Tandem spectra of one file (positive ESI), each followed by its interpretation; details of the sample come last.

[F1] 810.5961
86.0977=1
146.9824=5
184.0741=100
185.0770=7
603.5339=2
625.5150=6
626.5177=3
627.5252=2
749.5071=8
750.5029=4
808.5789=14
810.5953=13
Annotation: C46H85NO8P+; most likely C46H84NO8P as [M+H]+. No structure assigned. Class: Glycerophospholipids. Elutes at 9.4 min.

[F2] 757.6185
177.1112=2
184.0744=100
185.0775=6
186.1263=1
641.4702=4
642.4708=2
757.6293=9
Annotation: SM 38:2;O2, C43H85N2O6P, [M+H]+; sphingomyelin by its class-specific fragments. Only the total of carbons and double bonds is known. Elutes at 9.4 min.

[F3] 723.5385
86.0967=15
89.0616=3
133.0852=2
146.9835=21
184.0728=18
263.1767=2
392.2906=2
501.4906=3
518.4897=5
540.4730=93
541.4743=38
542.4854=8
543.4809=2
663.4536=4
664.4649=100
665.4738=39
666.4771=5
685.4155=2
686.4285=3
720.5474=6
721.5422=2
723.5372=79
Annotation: No confident match or formula. Elutes at 9.4 min.

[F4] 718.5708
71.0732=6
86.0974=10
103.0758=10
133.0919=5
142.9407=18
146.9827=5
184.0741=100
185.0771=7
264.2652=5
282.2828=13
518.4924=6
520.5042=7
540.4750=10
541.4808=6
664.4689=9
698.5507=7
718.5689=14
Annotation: [M+H]+ of PC O-32:1, C40H80NO7P. Elutes at 9.7 min.
Peak assignments: 86.0974: C5H12N+; 103.0758: C5H11O2+; 282.2828: C18H36NO+; 541.4808: C33H66O3P+

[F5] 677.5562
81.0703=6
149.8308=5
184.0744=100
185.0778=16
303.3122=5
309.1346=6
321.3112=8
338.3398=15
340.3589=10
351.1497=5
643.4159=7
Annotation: Lipid: SM 32:0;O2 (C37H77N2O6P, [M+H]+). Elutes at 9.8 min.
Peak assignments: 81.0703: C6H9+; 340.3589: C22H46NO+

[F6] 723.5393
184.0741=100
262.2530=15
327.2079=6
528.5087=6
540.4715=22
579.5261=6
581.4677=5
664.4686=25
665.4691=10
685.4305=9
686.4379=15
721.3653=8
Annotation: Composition C39H77N2NaO6P+; not identified further. Elutes at 9.9 min.
Peak assignments: 262.2530: C16H33NNa+

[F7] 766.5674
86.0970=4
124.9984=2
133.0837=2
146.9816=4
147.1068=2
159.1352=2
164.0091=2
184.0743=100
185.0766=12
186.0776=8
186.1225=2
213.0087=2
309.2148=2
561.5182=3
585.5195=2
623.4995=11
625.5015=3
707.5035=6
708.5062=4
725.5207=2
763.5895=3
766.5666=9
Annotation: Composition C44H81NO7P+; not identified further. Elutes at 10.0 min.

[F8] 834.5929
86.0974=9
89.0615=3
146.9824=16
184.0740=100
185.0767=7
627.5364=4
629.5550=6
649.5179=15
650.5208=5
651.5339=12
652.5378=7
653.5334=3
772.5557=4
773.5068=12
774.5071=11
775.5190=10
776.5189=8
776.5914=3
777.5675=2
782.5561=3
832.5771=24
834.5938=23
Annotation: Composition C48H85NO8P+; not identified further. Class: Glycerophospholipids. Elutes at 10.2 min.
Peak assignments: 86.0974: C5H12N+; 629.5550: C41H73O4+; 652.5378: C42H70NO4+

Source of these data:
Species: Homo sapiens
Mass spectrometer: maXis
Preparation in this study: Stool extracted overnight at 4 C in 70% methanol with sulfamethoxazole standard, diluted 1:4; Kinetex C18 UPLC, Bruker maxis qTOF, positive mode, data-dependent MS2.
Sample metadata: material: blood serum; clinical group: inflammatory bowel disease
Study: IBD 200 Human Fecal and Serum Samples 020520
